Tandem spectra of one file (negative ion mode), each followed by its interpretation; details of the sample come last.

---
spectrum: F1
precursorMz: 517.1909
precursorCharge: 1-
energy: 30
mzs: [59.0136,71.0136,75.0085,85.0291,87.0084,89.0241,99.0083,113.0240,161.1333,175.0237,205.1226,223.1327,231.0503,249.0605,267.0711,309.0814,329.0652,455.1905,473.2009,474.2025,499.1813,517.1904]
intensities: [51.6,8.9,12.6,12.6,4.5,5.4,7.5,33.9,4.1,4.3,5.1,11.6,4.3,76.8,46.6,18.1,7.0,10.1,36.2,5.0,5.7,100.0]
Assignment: C23H33O13-; most likely C23H34O13 as [M-H]-. No structure assigned. tR 204 s.
Fragment ions: 59.0136 = C2H3O2-; 71.0136 = C3H3O2-; 75.0085 = C2H3O3-; 85.0291 = C4H5O2-; 87.0084 = C3H3O3-; 89.0241 = C3H5O3-; 99.0083 = C4H3O3-; 113.0240 = C5H5O3-; 161.1333 = C12H17-; 175.0237 = C6H7O6-; 205.1226 = C13H17O2-; 223.1327 = C13H19O3-; 231.0503 = C9H11O7-; 249.0605 = C9H13O8-; 267.0711 = C9H15O9-; 309.0814 = C11H17O10-; 455.1905 = C22H31O10- loss of CH2O3; 473.2009 = C22H33O11- loss of CO2; 499.1813 = C23H31O12- loss of H2O; 517.1904 = C23H33O13- (precursor)

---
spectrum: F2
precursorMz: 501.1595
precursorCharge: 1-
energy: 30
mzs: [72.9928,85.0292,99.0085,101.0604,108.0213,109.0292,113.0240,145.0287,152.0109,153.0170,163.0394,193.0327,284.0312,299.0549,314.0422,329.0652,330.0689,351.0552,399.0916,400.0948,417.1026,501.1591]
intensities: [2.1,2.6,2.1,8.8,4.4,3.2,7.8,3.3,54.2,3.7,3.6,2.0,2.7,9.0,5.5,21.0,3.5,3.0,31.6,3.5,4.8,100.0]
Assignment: C22H29O13-; most likely C22H30O13 as [M-H]-. No structure assigned. Class: Organooxygen compounds. tR 197 s.
Fragment ions: 85.0292 = C4H5O2-; 101.0604 = C5H9O2-; 109.0292 = C6H5O2-; 113.0240 = C5H5O3-; 145.0287 = C9H5O2-; 152.0109 = C7H4O4-•; 163.0394 = C9H7O3-; 351.0552 = C12H15O12-; 399.0916 = C17H19O11-; 417.1026 = C17H21O12- loss of C5H8O; 501.1591 = C22H29O13- (precursor)
Structure candidates for C22H30O13 [M-H]-, most likely first: CCC(C)C(=O)OCC1(O)COC(OC2C(Oc3ccc(O)c(C(=O)O)c3)OCC(O)C2O)C1O (in silico) (8%); CC(C)CC(=O)OCC1(O)COC(OC2C(Oc3ccc(O)c(C(=O)O)c3)OCC(O)C2O)C1O (in silico) (4%); not listed (88%)

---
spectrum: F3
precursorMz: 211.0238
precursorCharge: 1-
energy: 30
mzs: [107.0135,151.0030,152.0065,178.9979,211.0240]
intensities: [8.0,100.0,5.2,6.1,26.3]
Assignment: Ion formula C9H7O6-; adduct and structure open. tR 197 s.

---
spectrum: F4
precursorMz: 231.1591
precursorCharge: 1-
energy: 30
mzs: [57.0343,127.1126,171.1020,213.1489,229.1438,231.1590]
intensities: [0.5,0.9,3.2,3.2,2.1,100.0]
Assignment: C12H23O4-; most likely C12H24O4 as [M-H]-. No structure assigned. tR 197 s.
Fragment ions: 57.0343 = C3H5O-; 127.1126 = C8H15O-; 171.1020 = C9H15O3- loss of C3H8O; 213.1489 = C12H21O3- loss of H2O; 231.1590 = C12H23O4- (precursor)
Structure candidates for C12H24O4 [M-H]-, most likely first: 9,10-dihydroxydodecanoic acid, CCC(O)C(O)CCCCCCCC(=O)O (22%); O=C(O)CCCCCCCC(O)CCCO (in silico) (13%); 9,11-dihydroxydodecanoic acid, CC(O)CC(O)CCCCCCCC(=O)O (8%); not listed (57%)

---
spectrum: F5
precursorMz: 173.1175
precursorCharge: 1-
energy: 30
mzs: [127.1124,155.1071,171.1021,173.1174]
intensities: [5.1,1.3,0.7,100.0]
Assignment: Ion formula C9H17O3-; adduct and structure open. tR 200 s.
Fragment ions: 127.1124 = C8H15O- loss of CH2O2; 155.1071 = C9H15O2- loss of H2O; 173.1174 = C9H17O3- (precursor)

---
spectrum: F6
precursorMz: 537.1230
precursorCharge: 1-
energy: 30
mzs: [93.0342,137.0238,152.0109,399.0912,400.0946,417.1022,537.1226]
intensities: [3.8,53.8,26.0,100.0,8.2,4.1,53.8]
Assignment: Ion formula C24H25O14-; adduct and structure open. tR 199 s.
Fragment ions: 137.0238 = C7H5O3-; 152.0109 = C7H4O4-•; 399.0912 = C17H19O11-; 417.1022 = C17H21O12-; 537.1226 = C24H25O14- (precursor)

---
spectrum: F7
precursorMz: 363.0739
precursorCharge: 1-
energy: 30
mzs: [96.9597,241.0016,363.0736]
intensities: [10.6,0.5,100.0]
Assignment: C14H19O9S-; most likely C14H20O9S as [M-H]-. No structure assigned. tR 202 s.
Fragment ions: 96.9597 = HO4S-; 241.0016 = C6H9O8S-; 363.0736 = C14H19O9S- (precursor)
Structure candidates for C14H20O9S [M-H]-, most likely first: CC(OC1OC(COS(=O)(=O)O)C(O)C(O)C1O)c1ccccc1 (in silico) (7%); O=S(=O)(O)OCC1OC(OCCc2ccccc2)C(O)C(O)C1O (in silico) (4%); CC(OC1OC(CO)C(OS(=O)(=O)O)C(O)C1O)c1ccccc1 (in silico) (3%); not listed (86%)

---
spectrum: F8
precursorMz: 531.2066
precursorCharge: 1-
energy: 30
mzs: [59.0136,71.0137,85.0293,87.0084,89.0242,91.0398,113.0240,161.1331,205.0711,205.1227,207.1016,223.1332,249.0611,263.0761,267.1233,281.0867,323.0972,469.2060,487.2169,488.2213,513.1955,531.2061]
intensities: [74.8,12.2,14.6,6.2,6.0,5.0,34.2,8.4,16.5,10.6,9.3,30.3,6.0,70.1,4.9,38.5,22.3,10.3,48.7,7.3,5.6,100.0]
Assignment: C24H35O13-; most likely C24H36O13 as [M-H]-. No structure assigned. tR 203 s.
Fragment ions: 59.0136 = C2H3O2-; 71.0137 = C3H3O2-; 85.0293 = C4H5O2-; 87.0084 = C3H3O3-; 89.0242 = C3H5O3-; 91.0398 = C3H7O3-; 113.0240 = C5H5O3-; 161.1331 = C12H17-; 205.0711 = C8H13O6-; 205.1227 = C13H17O2-; 207.1016 = C12H15O3-; 223.1332 = C13H19O3-; 249.0611 = C9H13O8-; 263.0761 = C10H15O8-; 267.1233 = C14H19O5-; 281.0867 = C10H17O9-; 323.0972 = C12H19O10-; 469.2060 = C23H33O10- loss of CH2O3; 487.2169 = C23H35O11- loss of CO2; 513.1955 = C24H33O12- loss of H2O; 531.2061 = C24H35O13- (precursor)

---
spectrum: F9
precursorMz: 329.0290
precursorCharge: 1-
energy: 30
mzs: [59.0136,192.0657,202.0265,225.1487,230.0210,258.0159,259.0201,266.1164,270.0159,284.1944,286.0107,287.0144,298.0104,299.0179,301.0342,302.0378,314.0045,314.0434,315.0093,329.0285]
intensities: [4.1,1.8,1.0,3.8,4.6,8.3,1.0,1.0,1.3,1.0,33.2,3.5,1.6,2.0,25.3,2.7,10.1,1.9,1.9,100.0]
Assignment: C16H9O8-; most likely C16H10O8 as [M-H]-. No structure assigned. tR 205 s.
Fragment ions: 301.0342 = C15H9O7- loss of CO; 329.0285 = C16H9O8- (precursor)

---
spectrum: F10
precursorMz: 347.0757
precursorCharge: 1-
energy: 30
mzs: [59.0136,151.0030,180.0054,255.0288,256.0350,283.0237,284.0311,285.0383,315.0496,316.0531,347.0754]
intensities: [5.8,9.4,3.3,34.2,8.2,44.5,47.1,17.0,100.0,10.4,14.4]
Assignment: C17H15O8-; most likely C17H16O8 as [M-H]-. No structure assigned. tR 203 s.
Fragment ions: 59.0136 = C2H3O2-; 284.0311 = C15H8O6-•; 315.0496 = C16H11O7- loss of CH4O; 347.0754 = C17H15O8- (precursor)
Structure candidates for C17H16O8 [M-H]-, most likely first: COC1(O)C(=O)c2c(O)cc(O)cc2OC1(OC)c1ccc(O)cc1 (in silico) (19%); not listed (81%)

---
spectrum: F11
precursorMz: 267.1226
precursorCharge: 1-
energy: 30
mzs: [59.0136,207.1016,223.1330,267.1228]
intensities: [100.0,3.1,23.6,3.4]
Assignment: Ion formula C14H19O5-; adduct and structure open. tR 204 s.
Fragment ions: 59.0136 = C2H3O2-; 223.1330 = C13H19O3- loss of CO2; 267.1228 = C14H19O5- (precursor)

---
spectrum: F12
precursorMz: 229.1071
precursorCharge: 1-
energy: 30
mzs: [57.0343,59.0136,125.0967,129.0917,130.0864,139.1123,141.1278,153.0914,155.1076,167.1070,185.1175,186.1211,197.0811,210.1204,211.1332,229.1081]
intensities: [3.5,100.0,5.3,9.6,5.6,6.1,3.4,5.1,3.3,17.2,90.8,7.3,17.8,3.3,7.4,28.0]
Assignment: Ion formula C11H17O5-; adduct and structure open. tR 200 s.
Fragment ions: 59.0136 = C2H3O2-; 125.0967 = C8H13O-; 129.0917 = C7H13O2-; 139.1123 = C9H15O- loss of C2H2O4; 153.0914 = C9H13O2- loss of C2H4O3; 167.1070 = C10H15O2- loss of CH2O3; 185.1175 = C10H17O3- loss of CO2; 197.0811 = C10H13O4- loss of CH4O; 229.1081 = C11H17O5- (precursor)

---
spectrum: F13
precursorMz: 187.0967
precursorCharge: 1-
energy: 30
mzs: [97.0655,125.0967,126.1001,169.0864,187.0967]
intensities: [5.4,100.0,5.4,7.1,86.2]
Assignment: Neutral formula C9H16O4 ([M-H]-); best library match Azelaic acid, SMILES C(CCCCCC(=O)O)CC(=O)O. (Lipids and lipid-like molecules / Fatty Acyls). tR 197 s.
Fragment ions: 97.0655 = C6H9O- loss of C3H6O3; 125.0967 = C8H13O- loss of CH2O3; 169.0864 = C9H13O3- loss of H2O; 187.0967 = C9H15O4- (precursor)

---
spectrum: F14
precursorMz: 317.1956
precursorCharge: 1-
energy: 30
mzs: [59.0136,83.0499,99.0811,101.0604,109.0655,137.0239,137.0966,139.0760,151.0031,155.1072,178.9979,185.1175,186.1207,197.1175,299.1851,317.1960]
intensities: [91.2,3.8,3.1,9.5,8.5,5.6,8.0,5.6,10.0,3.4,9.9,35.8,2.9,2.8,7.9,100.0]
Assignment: C16H29O6-; most likely C16H30O6 as [M-H]-. No structure assigned. tR 197 s.
Fragment ions: 59.0136 = C2H3O2-; 83.0499 = C5H7O-; 101.0604 = C5H9O2-; 109.0655 = C7H9O-; 137.0239 = C7H5O3-; 137.0966 = C9H13O-; 139.0760 = C8H11O2-; 185.1175 = C10H17O3-; 299.1851 = C16H27O5- loss of H2O; 317.1960 = C16H29O6- (precursor)

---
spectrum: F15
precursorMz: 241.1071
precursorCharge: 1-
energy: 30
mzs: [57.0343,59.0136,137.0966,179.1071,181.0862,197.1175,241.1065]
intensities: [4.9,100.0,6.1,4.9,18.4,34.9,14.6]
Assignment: Ion formula C12H17O5-; adduct and structure open. tR 202 s.
Fragment ions: 57.0343 = C3H5O-; 59.0136 = C2H3O2-; 137.0966 = C9H13O-; 179.1071 = C11H15O2- loss of CH2O3; 181.0862 = C10H13O3- loss of C2H4O2; 197.1175 = C11H17O3- loss of CO2; 241.1065 = C12H17O5- (precursor)

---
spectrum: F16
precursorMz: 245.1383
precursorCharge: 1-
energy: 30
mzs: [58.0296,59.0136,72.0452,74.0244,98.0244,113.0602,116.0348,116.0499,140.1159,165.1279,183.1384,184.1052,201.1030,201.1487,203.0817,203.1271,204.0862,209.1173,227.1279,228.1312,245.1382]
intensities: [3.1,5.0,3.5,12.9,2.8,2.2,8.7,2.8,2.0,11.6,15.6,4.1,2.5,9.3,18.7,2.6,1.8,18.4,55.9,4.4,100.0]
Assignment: Ion formula C12H21O5-; adduct and structure open. tR 198 s.
Fragment ions: 59.0136 = C2H3O2-; 165.1279 = C11H17O- loss of CH4O4; 183.1384 = C11H19O2- loss of CH2O3; 201.1487 = C11H21O3- loss of CO2; 209.1173 = C12H17O3- loss of 2 H2O; 227.1279 = C12H19O4- loss of H2O; 245.1382 = C12H21O5- (precursor)

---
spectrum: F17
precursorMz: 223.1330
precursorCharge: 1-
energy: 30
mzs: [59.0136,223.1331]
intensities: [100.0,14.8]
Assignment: C13H19O3-; most likely C13H20O3 as [M-H]-. No structure assigned. tR 205 s.
Fragment ions: 59.0136 = C2H3O2-; 223.1331 = C13H19O3- (precursor)

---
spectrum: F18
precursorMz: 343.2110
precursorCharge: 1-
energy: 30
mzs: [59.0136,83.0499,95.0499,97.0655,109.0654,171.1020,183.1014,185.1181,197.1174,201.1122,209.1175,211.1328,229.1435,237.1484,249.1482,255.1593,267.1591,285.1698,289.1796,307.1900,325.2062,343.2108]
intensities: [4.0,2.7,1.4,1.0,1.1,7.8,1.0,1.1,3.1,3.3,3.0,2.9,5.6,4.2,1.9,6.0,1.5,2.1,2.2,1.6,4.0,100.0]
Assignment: Ion formula C18H31O6-; adduct and structure open. Class: Fatty Acyls. tR 204 s.
Fragment ions: 59.0136 = C2H3O2-; 83.0499 = C5H7O-; 95.0499 = C6H7O-; 97.0655 = C6H9O-; 109.0654 = C7H9O-; 171.1020 = C9H15O3-; 183.1014 = C10H15O3-; 185.1181 = C10H17O3-; 197.1174 = C11H17O3-; 201.1122 = C10H17O4-; 209.1175 = C12H17O3-; 211.1328 = C12H19O3-; 229.1435 = C12H21O4-; 237.1484 = C14H21O3-; 249.1482 = C15H21O3- loss of C3H10O3; 255.1593 = C14H23O4- loss of C4H8O2; 267.1591 = C15H23O4- loss of C3H8O2; 285.1698 = C15H25O5- loss of C3H6O; 289.1796 = C18H25O3- loss of 3 H2O; 307.1900 = C18H27O4- loss of 2 H2O; 343.2108 = C18H31O6- (precursor)

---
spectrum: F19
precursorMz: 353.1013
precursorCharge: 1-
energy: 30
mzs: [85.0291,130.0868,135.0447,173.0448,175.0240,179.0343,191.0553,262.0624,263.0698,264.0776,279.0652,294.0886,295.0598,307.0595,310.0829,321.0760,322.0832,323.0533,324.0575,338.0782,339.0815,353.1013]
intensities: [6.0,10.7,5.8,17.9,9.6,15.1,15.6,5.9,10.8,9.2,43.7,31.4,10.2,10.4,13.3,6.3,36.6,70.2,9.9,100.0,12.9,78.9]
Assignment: Ion formula C20H17O6-; adduct and structure open. tR 196 s.
Fragment ions: 85.0291 = C4H5O2-; 135.0447 = C8H7O2-; 173.0448 = C7H9O5-; 175.0240 = C6H7O6-; 179.0343 = C9H7O4-; 263.0698 = C17H11O3- loss of C3H6O3; 279.0652 = C17H11O4- loss of C3H6O2; 294.0886 = C18H14O4-•; 295.0598 = C17H11O5- loss of C3H6O; 307.0595 = C18H11O5- loss of C2H6O; 310.0829 = C18H14O5-•; 321.0760 = C19H13O5- loss of CH4O; 322.0832 = C19H14O5-•; 338.0782 = C19H14O6-•; 353.1013 = C20H17O6- (precursor)

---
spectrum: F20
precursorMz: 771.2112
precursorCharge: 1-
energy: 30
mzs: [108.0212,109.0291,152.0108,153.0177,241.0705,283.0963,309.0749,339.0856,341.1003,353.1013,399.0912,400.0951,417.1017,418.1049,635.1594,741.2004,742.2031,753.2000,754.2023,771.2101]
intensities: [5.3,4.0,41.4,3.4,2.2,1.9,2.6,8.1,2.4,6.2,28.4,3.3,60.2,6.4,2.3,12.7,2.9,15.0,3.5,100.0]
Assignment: C37H39O18-; most likely C37H40O18 as [M-H]-. No structure assigned. tR 199 s.
Fragment ions: 109.0291 = C6H5O2-; 152.0108 = C7H4O4-•; 309.0749 = C18H13O5-; 339.0856 = C19H15O6-; 353.1013 = C20H17O6-; 399.0912 = C17H19O11-; 417.1017 = C17H21O12-; 741.2004 = C36H37O17- loss of CH2O; 753.2000 = C37H37O17- loss of H2O; 771.2101 = C37H39O18- (precursor)
Structure candidates for C37H40O18 [M-H]-, most likely first: COc1cc(C2Oc3c(OC)cc(C=CC(=O)OCC4(O)COC(OC5C(Oc6ccc(O)c(C(=O)O)c6)OCC(O)C5O)C4O)cc3C2CO)ccc1O (in silico) (19%); not listed (81%)

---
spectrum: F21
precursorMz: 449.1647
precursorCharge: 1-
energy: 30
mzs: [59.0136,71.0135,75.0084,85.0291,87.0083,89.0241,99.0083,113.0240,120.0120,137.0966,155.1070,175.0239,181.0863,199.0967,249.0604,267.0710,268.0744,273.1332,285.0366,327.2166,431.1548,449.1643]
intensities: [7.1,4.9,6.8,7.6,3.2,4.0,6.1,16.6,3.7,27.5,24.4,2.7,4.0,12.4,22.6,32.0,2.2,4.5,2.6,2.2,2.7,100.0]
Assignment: Ion formula C19H29O12-; adduct and structure open. tR 197 s.
Fragment ions: 59.0136 = C2H3O2-; 71.0135 = C3H3O2-; 75.0084 = C2H3O3-; 85.0291 = C4H5O2-; 87.0083 = C3H3O3-; 89.0241 = C3H5O3-; 99.0083 = C4H3O3-; 113.0240 = C5H5O3-; 137.0966 = C9H13O-; 155.1070 = C9H15O2-; 175.0239 = C6H7O6-; 181.0863 = C10H13O3-; 199.0967 = C10H15O4-; 249.0604 = C9H13O8-; 267.0710 = C9H15O9-; 273.1332 = C13H21O6-; 431.1548 = C19H27O11- loss of H2O; 449.1643 = C19H29O12- (precursor)

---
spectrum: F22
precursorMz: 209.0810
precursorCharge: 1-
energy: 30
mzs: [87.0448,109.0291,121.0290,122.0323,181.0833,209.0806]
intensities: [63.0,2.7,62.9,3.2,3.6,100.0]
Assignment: Ion formula C11H13O4-; adduct and structure open. tR 199 s.
Fragment ions: 87.0448 = C4H7O2-; 109.0291 = C6H5O2-; 121.0290 = C7H5O2- loss of C4H8O2; 209.0806 = C11H13O4- (precursor)

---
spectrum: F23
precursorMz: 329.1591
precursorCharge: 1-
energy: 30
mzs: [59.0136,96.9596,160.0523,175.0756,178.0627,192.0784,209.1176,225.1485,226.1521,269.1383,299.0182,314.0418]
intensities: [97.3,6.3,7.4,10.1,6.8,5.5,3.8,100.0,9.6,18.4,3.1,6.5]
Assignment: Ion formula C16H25O7-; adduct and structure open. tR 199 s.
Fragment ions: 59.0136 = C2H3O2-; 175.0756 = C11H11O2-; 225.1485 = C13H21O3-; 269.1383 = C14H21O5- loss of C2H4O2

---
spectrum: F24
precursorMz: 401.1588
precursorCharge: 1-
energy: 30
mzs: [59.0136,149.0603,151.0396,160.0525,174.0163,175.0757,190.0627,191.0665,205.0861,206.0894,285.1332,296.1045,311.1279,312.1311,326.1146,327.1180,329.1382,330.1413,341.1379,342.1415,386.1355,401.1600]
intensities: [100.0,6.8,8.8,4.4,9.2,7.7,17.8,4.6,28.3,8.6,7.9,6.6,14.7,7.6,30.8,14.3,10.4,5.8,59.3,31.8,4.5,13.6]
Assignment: Ion formula C22H25O7-; adduct and structure open. tR 199 s.
Fragment ions: 59.0136 = C2H3O2-; 149.0603 = C9H9O2-; 151.0396 = C8H7O3-; 175.0757 = C11H11O2-; 190.0627 = C11H10O3-•; 205.0861 = C12H13O3-; 285.1332 = C14H21O6-; 311.1279 = C19H19O4- loss of C3H6O3; 326.1146 = C19H18O5-•; 329.1382 = C19H21O5- loss of C3H4O2; 341.1379 = C20H21O5- loss of C2H4O2; 401.1600 = C22H25O7- (precursor)

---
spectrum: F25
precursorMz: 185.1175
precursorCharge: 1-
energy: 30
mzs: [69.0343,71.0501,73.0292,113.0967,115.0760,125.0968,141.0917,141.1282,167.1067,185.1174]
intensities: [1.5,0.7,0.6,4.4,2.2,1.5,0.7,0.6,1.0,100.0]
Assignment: Ion formula C10H17O3-; adduct and structure open. Possibly formed in the source. tR 200 s.
Fragment ions: 69.0343 = C4H5O-; 71.0501 = C4H7O-; 73.0292 = C3H5O2-; 113.0967 = C7H13O- loss of C3H4O2; 115.0760 = C6H11O2- loss of C4H6O; 125.0968 = C8H13O- loss of C2H4O2; 141.0917 = C8H13O2- loss of C2H4O; 141.1282 = C9H17O- loss of CO2; 167.1067 = C10H15O2- loss of H2O; 185.1174 = C10H17O3- (precursor)

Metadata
Organism or sample type: Medicago sativa (alfalfa silage)
Mass spectrometer: Thermo Orbitrap Exploris 120
Material: alfalfa silage
Method: negative mode
Treatment: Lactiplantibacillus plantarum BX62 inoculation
Sample: sample source: BX62 Silage; factor: BX62 inoculation; chromatography: Reversed phase; Phenomenex Kinetex HILIC (50 x 2.1 mm, 2.6 μm)
Data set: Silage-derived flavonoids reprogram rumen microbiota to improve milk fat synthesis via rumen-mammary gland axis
